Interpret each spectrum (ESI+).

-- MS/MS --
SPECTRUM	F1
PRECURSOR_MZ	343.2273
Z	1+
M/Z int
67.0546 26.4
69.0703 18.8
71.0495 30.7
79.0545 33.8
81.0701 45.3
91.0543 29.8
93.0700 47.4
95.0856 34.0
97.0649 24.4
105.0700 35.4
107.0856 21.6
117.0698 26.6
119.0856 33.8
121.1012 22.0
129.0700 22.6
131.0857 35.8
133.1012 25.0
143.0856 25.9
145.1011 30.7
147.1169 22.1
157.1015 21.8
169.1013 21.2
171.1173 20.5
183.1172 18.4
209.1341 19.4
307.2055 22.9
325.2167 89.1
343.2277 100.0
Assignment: Assigned ions: 325.2167 C22H29O2+, 131.0857 C10H11+, 93.0700 C7H9+, 81.0701 C6H9+. Ion formula C22H31O3+; adduct and structure open. Elutes at 278 s.

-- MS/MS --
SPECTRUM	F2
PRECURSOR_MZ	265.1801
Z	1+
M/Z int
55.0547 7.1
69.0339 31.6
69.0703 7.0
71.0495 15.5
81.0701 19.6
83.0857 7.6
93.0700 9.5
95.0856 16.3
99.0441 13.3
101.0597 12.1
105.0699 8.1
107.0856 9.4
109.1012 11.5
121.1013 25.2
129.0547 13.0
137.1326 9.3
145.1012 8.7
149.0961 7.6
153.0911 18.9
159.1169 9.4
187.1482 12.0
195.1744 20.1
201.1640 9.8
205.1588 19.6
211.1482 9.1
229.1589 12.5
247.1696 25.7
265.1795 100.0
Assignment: Peaks explained: 247.1696 C16H23O2+, 205.1588 C14H21O+, 195.1744 C13H23O+, 153.0911 C9H13O2+, 81.0701 C6H9+, 69.0339 C4H5O+. Ion formula C16H25O3+; adduct and structure open. Elutes at 279 s.

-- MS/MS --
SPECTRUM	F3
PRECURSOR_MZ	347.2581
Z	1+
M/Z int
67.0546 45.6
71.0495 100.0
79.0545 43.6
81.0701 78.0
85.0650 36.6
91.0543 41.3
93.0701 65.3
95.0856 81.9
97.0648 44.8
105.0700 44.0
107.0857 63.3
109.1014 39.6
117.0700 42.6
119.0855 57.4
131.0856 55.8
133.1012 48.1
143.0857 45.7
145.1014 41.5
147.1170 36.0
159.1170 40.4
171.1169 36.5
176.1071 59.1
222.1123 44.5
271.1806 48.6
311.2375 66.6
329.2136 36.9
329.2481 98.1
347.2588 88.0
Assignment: Assigned ions: 329.2481 C22H33O2+, 311.2375 C22H31O+, 95.0856 C7H11+, 93.0701 C7H9+, 81.0701 C6H9+, 71.0495 C4H7O+. Ion formula C22H35O3+; adduct and structure open. Elutes at 281 s.
Ranked candidates for C22H36O4 [M+H-H2O]+: 28% Ciprostene (calcium salt), CCCCCC(O)C=CC1C(O)CC2(C)CC(=CCCCC(=O)O)CC12 | 72% none of these

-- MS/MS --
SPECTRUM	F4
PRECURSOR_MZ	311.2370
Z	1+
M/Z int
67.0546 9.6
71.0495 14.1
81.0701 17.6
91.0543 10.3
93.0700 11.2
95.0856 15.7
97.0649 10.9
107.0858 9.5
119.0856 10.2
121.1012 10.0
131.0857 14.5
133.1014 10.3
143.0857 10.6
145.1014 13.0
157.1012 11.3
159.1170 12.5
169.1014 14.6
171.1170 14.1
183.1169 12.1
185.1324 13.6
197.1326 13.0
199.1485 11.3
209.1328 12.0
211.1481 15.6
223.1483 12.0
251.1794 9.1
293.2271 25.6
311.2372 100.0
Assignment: Assigned ions: 293.2271 C22H29+, 211.1481 C16H19+, 169.1014 C13H13+, 131.0857 C10H11+, 95.0856 C7H11+, 81.0701 C6H9+. Ion formula C22H31O+; adduct and structure open. May be an in-source fragment of F3. Elutes at 282 s.

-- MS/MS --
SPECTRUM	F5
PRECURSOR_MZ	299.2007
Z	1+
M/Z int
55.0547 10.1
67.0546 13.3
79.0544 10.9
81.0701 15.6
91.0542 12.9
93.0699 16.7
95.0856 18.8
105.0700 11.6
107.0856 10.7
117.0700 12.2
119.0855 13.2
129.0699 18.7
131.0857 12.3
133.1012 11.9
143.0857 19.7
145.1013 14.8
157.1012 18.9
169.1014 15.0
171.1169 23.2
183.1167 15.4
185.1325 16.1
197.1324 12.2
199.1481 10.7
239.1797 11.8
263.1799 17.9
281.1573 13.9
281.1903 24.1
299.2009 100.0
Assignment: Fragments: 281.1903 C20H25O+, 171.1169 C13H15+, 143.0857 C11H11+. Ion formula C20H27O2+; adduct and structure open. Elutes at 284 s.

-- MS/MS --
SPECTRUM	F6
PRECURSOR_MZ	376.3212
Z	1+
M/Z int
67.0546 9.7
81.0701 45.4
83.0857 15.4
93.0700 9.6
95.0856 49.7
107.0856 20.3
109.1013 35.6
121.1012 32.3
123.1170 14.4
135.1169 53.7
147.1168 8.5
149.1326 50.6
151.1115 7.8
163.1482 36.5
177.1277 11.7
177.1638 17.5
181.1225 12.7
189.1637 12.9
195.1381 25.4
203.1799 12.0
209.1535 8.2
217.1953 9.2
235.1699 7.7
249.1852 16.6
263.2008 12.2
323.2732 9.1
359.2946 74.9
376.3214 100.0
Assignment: Fragment formulas: 359.2946 C24H39O2+, 149.1326 C11H17+, 135.1169 C10H15+. Ion formula C24H42NO2+; adduct and structure open. Likely class: Steroids and steroid derivatives. Elutes at 285 s.

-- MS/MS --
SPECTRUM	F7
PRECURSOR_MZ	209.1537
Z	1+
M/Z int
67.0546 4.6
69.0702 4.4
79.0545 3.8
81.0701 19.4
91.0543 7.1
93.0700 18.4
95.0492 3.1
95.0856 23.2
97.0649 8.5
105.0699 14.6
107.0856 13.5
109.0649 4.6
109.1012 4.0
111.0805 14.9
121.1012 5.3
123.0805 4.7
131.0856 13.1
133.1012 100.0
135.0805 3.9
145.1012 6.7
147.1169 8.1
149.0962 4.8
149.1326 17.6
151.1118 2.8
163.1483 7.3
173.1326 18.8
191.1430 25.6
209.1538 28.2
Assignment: Peaks explained: 191.1430 C13H19O+, 133.1012 C10H13+, 95.0856 C7H11+. Ion formula C13H21O2+; adduct and structure open. Elutes at 287 s.

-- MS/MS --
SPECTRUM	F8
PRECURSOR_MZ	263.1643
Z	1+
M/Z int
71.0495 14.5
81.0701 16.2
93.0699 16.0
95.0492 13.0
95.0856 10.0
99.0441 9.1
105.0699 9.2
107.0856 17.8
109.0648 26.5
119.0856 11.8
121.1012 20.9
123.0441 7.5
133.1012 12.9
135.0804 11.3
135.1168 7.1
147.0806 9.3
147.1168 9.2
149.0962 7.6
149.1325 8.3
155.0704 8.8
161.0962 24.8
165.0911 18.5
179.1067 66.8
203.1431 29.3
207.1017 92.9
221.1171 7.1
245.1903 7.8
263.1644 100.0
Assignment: Peaks explained: 207.1017 C12H15O3+, 203.1431 C14H19O+, 179.1067 C11H15O2+, 165.0911 C10H13O2+, 161.0962 C11H13O+, 109.0648 C7H9O+. Ion formula C16H23O3+; adduct and structure open. Elutes at 288 s.

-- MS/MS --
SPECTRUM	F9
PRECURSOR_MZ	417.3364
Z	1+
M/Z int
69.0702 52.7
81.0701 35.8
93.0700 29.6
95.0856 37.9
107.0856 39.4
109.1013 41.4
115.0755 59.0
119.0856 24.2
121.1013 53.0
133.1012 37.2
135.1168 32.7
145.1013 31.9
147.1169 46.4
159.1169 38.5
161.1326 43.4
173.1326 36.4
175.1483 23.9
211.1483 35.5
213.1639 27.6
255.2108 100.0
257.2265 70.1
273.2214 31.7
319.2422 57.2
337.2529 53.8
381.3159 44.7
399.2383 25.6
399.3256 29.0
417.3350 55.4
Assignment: Main product ions: 337.2529 C24H33O+, 319.2422 C24H31+, 257.2265 C19H29+, 255.2108 C19H27+, 115.0755 C6H11O2+, 69.0702 C5H9+. Ion formula C27H45O3+; adduct and structure open. Elutes at 289 s.

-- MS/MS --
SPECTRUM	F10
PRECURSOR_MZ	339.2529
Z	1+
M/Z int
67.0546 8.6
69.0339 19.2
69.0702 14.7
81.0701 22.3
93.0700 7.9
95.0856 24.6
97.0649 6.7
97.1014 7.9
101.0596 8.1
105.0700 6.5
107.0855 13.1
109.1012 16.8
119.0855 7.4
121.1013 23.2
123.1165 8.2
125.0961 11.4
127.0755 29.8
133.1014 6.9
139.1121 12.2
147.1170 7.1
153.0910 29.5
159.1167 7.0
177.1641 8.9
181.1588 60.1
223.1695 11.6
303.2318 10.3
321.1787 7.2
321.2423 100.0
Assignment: Fragments: 321.2423 C20H33O3+, 181.1588 C12H21O+, 153.0910 C9H13O2+, 127.0755 C7H11O2+, 95.0856 C7H11+, 81.0701 C6H9+. Ion formula C20H35O4+; adduct and structure open. Elutes at 292 s.

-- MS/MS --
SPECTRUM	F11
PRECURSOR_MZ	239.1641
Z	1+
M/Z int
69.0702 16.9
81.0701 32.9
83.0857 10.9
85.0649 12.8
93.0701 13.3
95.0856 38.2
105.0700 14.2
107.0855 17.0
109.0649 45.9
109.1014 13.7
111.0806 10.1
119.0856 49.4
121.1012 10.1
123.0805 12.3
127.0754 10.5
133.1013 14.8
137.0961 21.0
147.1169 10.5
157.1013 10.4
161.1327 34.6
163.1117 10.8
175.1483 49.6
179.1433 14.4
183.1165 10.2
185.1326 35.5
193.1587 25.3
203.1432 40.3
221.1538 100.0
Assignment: Main product ions: 221.1538 C14H21O2+, 175.1483 C13H19+, 119.0856 C9H11+. Ion formula C14H23O3+; adduct and structure open. Elutes at 292 s.

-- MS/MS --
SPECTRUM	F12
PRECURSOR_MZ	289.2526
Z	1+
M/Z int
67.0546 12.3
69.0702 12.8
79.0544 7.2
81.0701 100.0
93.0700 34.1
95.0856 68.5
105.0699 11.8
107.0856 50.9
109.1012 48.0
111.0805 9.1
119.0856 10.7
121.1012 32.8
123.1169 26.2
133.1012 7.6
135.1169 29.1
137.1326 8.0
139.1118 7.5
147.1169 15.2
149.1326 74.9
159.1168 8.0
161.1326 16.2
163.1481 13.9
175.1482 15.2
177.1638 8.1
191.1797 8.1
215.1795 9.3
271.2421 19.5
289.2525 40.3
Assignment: Fragments: 149.1326 C11H17+, 81.0701 C6H9+. Ion formula C20H33O+; adduct and structure open. Elutes at 293 s.

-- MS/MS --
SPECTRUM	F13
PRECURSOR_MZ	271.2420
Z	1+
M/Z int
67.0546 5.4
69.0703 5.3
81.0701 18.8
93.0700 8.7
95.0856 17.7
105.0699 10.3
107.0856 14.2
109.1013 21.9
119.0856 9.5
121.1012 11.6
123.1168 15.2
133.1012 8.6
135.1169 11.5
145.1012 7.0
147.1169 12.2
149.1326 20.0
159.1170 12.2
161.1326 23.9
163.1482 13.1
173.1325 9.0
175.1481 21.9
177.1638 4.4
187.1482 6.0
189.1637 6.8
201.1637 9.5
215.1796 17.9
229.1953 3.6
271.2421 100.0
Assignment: Main product ions: 175.1481 C13H19+, 161.1326 C12H17+, 149.1326 C11H17+, 109.1013 C8H13+. Ion formula C20H31+; adduct and structure open. Elutes at 293 s.

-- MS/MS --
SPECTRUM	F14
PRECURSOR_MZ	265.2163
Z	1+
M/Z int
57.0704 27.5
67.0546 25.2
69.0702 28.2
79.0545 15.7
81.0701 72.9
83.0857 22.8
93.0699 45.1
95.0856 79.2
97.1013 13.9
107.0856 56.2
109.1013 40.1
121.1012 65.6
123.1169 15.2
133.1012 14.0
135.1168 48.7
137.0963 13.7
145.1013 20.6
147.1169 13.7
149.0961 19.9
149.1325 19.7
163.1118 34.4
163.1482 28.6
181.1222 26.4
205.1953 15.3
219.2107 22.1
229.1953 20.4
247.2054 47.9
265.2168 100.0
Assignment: Ion formula C17H29O2+; adduct and structure open. Likely class: Fatty Acyls. Elutes at 293 s.

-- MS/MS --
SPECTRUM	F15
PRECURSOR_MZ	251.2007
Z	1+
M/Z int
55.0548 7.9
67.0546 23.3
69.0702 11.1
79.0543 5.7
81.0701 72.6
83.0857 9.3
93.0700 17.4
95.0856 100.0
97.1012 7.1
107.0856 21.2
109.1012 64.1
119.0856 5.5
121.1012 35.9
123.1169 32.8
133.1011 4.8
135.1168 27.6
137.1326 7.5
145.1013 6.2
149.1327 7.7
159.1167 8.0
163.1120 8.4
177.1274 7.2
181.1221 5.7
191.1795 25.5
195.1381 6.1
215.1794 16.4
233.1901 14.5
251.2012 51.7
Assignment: Fragment formulas: 95.0856 C7H11+, 81.0701 C6H9+. Ion formula C16H27O2+; adduct and structure open. Likely class: Fatty Acyls. Elutes at 294 s.

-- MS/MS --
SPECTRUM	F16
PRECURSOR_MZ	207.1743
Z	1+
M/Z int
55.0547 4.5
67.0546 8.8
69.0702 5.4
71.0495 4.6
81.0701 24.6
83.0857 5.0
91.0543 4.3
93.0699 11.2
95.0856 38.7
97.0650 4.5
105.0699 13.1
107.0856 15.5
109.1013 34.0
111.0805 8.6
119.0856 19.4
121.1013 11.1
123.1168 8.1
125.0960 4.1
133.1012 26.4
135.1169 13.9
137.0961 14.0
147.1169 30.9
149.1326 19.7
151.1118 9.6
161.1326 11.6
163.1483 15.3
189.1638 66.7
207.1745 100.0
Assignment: Assigned ions: 189.1638 C14H21+, 147.1169 C11H15+, 109.1013 C8H13+, 95.0856 C7H11+. Ion formula C14H23O+; adduct and structure open. Elutes at 295 s.

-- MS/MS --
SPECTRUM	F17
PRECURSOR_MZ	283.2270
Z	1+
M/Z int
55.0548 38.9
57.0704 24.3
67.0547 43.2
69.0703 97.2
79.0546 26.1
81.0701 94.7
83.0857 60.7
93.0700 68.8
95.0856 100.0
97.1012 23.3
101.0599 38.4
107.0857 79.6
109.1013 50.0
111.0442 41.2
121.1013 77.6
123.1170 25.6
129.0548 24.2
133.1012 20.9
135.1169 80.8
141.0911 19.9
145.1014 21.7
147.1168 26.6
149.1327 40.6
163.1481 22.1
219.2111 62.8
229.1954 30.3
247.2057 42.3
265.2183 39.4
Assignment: Peaks explained: 95.0856 C7H11+, 81.0701 C6H9+, 69.0703 C5H9+. Ion formula C17H31O3+; adduct and structure open. Elutes at 299 s.

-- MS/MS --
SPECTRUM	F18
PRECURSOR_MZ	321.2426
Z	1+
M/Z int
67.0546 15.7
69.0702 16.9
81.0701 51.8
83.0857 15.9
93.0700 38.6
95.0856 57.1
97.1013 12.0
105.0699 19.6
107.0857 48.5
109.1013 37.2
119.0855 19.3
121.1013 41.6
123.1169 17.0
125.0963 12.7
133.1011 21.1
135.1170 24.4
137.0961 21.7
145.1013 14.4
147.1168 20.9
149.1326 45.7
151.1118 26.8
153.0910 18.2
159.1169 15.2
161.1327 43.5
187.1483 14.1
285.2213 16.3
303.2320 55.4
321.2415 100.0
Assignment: Peaks explained: 303.2320 C20H31O2+, 161.1327 C12H17+, 149.1326 C11H17+, 107.0857 C8H11+, 95.0856 C7H11+, 81.0701 C6H9+. Ion formula C20H33O3+; adduct and structure open. Elutes at 299 s.

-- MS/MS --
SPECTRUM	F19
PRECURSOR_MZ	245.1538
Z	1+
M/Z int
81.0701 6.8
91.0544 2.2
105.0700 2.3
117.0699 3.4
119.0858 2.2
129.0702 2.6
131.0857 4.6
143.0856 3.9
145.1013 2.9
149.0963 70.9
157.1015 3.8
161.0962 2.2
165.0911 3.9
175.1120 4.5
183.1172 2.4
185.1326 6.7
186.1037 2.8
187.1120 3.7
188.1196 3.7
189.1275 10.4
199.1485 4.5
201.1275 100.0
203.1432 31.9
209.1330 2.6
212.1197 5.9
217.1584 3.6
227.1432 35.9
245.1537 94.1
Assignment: Main product ions: 227.1432 C16H19O+, 203.1432 C14H19O+, 201.1275 C14H17O+, 149.0963 C10H13O+. Ion formula C16H21O2+; adduct and structure open. Elutes at 300 s.

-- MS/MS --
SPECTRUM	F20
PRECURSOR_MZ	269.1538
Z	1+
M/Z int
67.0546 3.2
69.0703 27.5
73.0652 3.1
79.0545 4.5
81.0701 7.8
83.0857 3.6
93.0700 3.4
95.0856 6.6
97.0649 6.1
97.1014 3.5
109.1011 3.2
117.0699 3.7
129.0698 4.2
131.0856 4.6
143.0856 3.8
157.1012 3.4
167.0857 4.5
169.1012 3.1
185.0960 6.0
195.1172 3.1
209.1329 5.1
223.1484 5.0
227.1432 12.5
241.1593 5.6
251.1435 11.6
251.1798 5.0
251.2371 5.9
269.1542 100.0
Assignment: Main product ions: 251.1435 C18H19O+, 227.1432 C16H19O+, 97.0649 C6H9O+, 95.0856 C7H11+, 81.0701 C6H9+, 69.0703 C5H9+. Ion formula C18H21O2+; adduct and structure open. Elutes at 300 s.

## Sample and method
Source given for the study: environmental samples
MS platform: Q Exactive
Study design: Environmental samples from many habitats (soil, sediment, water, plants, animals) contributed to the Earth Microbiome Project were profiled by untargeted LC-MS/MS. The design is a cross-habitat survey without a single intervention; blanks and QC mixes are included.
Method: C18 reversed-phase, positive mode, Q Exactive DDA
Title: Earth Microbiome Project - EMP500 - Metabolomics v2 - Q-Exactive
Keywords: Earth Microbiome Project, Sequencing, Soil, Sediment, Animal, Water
